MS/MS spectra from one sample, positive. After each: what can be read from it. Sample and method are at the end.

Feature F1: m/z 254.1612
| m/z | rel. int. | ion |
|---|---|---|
| 87.044 | 3 |  |
| 98.060 | 3 |  |
| 125.071 | 3 |  |
| 167.118 | 6 | C9H15N2O+ loss of C2H5N3O |
| 194.130 | 14 | C10H16N3O+ loss of CH4N2O |
| 195.113 | 100 | C10H15N2O2+ loss of CH5N3 |
| 236.089 | 6 |  |
| 237.135 | 5 | C11H17N4O2+ loss of NH3 |
| 254.162 | 78 | C11H20N5O2+ (precursor) |
Interpretation: Composition C11H20N5O2+; not identified further. Class: Carboxylic acids and derivatives. Confidence 1.00. RT = 64 s

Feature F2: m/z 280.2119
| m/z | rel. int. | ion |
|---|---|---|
| 81.070 | 4 | C6H9+ |
| 83.050 | 3 | C5H7O+ |
| 96.081 | 3 | C6H10N+ |
| 98.097 | 18 | C6H12N+ |
| 99.044 | 2 | C5H7O2+ |
| 101.060 | 5 | C5H9O2+ |
| 114.092 | 5 | C6H12NO+ |
| 116.107 | 5 | C6H14NO+ |
| 120.081 | 4 | C8H10N+ |
| 138.128 | 5 | C9H16N+ |
| 156.139 | 43 |  |
| 160.133 | 2 | C8H18NO2+ |
| 174.149 | 49 | C9H20NO2+ |
| 200.165 | 2 | C11H22NO2+ loss of C2H8O3 |
| 218.175 | 25 | C11H24NO3+ loss of C2H6O2 |
| 220.098 | 2 |  |
| 235.109 | 2 |  |
| 245.102 | 3 |  |
| 262.111 | 5 |  |
| 262.147 | 2 |  |
| 262.202 | 11 | C13H28NO4+ loss of H2O |
| 280.213 | 100 | C13H30NO5+ (precursor) |
Interpretation: Composition C13H30NO5+; not identified further. Confidence 0.99. RT = 65 s

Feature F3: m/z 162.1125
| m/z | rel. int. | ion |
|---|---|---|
| 98.096 | 100 | C6H12N+ loss of CH2O2 + H2O |
| 116.107 | 51 | C6H14NO+ loss of CH2O2 |
| 126.091 | 6 | C7H12NO+ loss of 2 H2O |
| 134.118 | 11 | C6H16NO2+ loss of CO |
| 144.102 | 67 | C7H14NO2+ loss of H2O |
Interpretation: Composition C7H16NO3+; not identified further. Class: Carboxylic acids and derivatives. Confidence 1.00. RT = 67 s

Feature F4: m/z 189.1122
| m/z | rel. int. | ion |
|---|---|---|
| 81.070 | 3 |  |
| 83.049 | 7 | C5H7O+ |
| 86.097 | 4 |  |
| 93.070 | 17 | C7H9+ loss of C2H8O4 |
| 95.049 | 100 | C6H7O+ loss of C3H10O3 |
| 97.029 | 5 | C5H5O2+ loss of C4H12O2 |
| 99.080 | 7 | C6H11O+ loss of C3H6O3 |
| 107.086 | 6 | C8H11+ loss of CH6O4 |
| 109.065 | 50 | C7H9O+ loss of C2H8O3 |
| 111.081 | 21 | C7H11O+ loss of C2H6O3 |
| 125.060 | 3 |  |
| 125.096 | 15 | C8H13O+ loss of CH2O2 + H2O |
| 135.080 | 13 | C9H11O+ loss of 3 H2O |
| 153.091 | 86 | C9H13O2+ loss of 2 H2O |
| 171.102 | 10 | C9H15O3+ loss of H2O |
| 189.112 | 3 | C9H17O4+ (precursor) |
Interpretation: Composition C9H17O4+; not identified further. Confidence 1.00. RT = 68 s

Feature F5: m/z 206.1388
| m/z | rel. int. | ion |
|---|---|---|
| 81.070 | 5 | C6H9+ |
| 90.091 | 3 |  |
| 97.029 | 5 | C5H5O2+ |
| 97.065 | 4 | C6H9O+ |
| 98.096 | 5 |  |
| 99.081 | 9 | C6H11O+ |
| 107.086 | 4 |  |
| 109.065 | 4 |  |
| 125.060 | 10 | C7H9O2+ loss of C2H11NO2 |
| 125.096 | 15 | C8H13O+ loss of CH7NO3 |
| 144.102 | 6 |  |
| 153.091 | 100 | C9H13O2+ loss of 2 H2O + NH3 |
| 171.065 | 15 |  |
| 171.102 | 18 | C9H15O3+ loss of H2O + NH3 |
| 189.113 | 5 | C9H17O4+ loss of NH3 |
Interpretation: Composition C9H20NO4+; not identified further. Confidence 1.00. RT = 88 s

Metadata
Source given for the study: environmental samples
Mass spectrometer: Q Exactive
Study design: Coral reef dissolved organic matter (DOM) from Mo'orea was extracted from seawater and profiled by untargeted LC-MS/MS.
Setting: coral reef, Mo'orea
Method: Q Exactive LC-MS/MS, PPL extract
Material: seawater DOM (PPL extract)
Title: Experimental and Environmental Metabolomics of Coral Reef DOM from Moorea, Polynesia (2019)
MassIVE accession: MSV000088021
